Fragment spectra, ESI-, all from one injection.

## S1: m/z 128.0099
41.998;44 = CNO- loss of C2H2N2O2
44.998;2 = CHO2- loss of C2HN3O
48.015;1
84.939;22
85.004;11 = C2HN2O2- loss of HNCO
85.030;5
128.010;100 = precursor
Assignment: The ion is C3H2N3O3-. Elutes at 319 s. CE 30.

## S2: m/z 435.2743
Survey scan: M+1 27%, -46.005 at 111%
389.269;100 = C24H37O4- loss of CH2O2
390.271;2
Assignment: The ion is C25H39O6-. Likely class: Steroids and steroid derivatives. Elutes at 319 s. CE 30.

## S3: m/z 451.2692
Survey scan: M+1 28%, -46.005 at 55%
78.959;3
124.007;3
152.996;3
405.263;100 = C24H37O5- loss of CH2O2
406.267;4
423.276;4 = C24H39O6- loss of CO
433.263;5
Assignment: The ion is C25H39O7-. Likely class: Steroids and steroid derivatives. Elutes at 319 s. CE 30.

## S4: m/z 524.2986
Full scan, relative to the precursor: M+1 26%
78.959;12 = O3P-
152.995;100 = C3H6O5P-
171.006;4 = C3H8O6P-
437.266;49 = C21H42O7P- loss of C3H5NO2
Assignment: [M-H]- of LPS 18:0, C24H48NO9P; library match, given at the level the spectrum supports. The spectrum gives chain length, not branching or attachment site. Elutes at 320 s. CE 30.

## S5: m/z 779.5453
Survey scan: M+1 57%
389.268;100 = C24H37O4-
390.272;5
Assignment: The ion is C48H75O8-. Elutes at 320 s. CE 30.

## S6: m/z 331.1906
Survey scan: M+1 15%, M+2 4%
136.052;6 = C8H8O2-•
149.061;53 = C9H9O2-
181.124;2 = C11H17O2-
272.179;3
287.201;23 = C19H27O2- loss of CO2
313.182;2
331.191;100 = precursor
Assignment: C20H27O4-; most likely C20H28O4 as [M-H]-. No structure assigned. Elutes at 321 s. CE 30.
Structure candidates for C20H28O4 [M-H]-, most likely first: 0.39 7'-carboxy-gamma-tocotrienol, CC(=CCCC1(C)CCc2cc(O)c(C)c(C)c2O1)CCC(=O)O | 0.20 CCOC(=O)C(C)=CCCC1(C)CCc2cc(O)c(C)c(C)c2O1 | 0.04 CC(C)=CCc1c(O)c(C)c(C)c2c1CCC(C)(CCC(=O)O)O2 | 0.37 not listed

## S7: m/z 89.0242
41.003;2 = C2HO- loss of CH4O2
43.019;15 = C2H3O- loss of CH2O2
50.030;1
59.014;4 = C2H3O2- loss of CH2O
70.048;1
71.013;1 = C3H3O2- loss of H2O
87.009;1
89.024;100 = precursor
Assignment: The ion is C3H5O3-. Elutes at 321 s. CE 30.

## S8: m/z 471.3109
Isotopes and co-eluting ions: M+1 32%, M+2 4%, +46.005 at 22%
60.993;3 = CHO3-
214.144;1
327.266;1
397.310;1 = C27H41O2- loss of C2H2O3
407.295;1 = C28H39O2- loss of CH2O2 + H2O
409.310;9 = C28H41O2- loss of CH2O3
427.322;9 = C28H43O3- loss of CO2
471.311;100 = precursor
Assignment: The ion is C29H43O5-. Elutes at 322 s. CE 30.

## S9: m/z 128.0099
41.998;46 = CNO- loss of C2H2N2O2
44.998;1
84.939;20
85.004;14 = C2HN2O2- loss of HNCO
85.029;5
128.010;100 = precursor
Assignment: The ion is C3H2N3O3-. Elutes at 323 s. CE 30.

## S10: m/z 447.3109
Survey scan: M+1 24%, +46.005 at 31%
124.007;1
385.310;1 = C26H41O2- loss of CH2O3
403.320;4 = C26H43O3- loss of CO2
429.298;1
447.310;100 = precursor
Assignment: The ion is C27H43O5-. Elutes at 325 s. CE 30.

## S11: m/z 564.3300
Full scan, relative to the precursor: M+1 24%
116.928;3
160.842;3
180.890;8
242.080;2
279.232;100 = C18H31O2-
280.235;3
504.308;7 = C25H47NO7P- loss of C2H4O2
Assignment: Fragments are those of a lysophosphatidylcholine. Mass fits LPC 18:2, C26H50NO7P, as [M+HCOO]-. Elutes at 325 s. CE 30.

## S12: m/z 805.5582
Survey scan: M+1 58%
391.284;6 = C24H39O4-
413.267;2 = C24H38NaO4-
805.556;100 = precursor
Assignment: The ion is C48H78NaO8-. Another ion of the same compound would help confirm this. Elutes at 326 s. CE 30.

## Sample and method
Source: Mus musculus
Instrument: Thermo Orbitrap Exploris 120
Study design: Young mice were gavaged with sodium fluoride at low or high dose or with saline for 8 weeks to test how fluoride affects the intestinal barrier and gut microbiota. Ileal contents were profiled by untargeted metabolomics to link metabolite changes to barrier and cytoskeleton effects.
This injection: dose: 0 mg/kg; extract: 80% methanol-water; treatment: saline control (gavage); strain: C57BL/6J; material: ileal contents; time: 8 weeks
Dataset: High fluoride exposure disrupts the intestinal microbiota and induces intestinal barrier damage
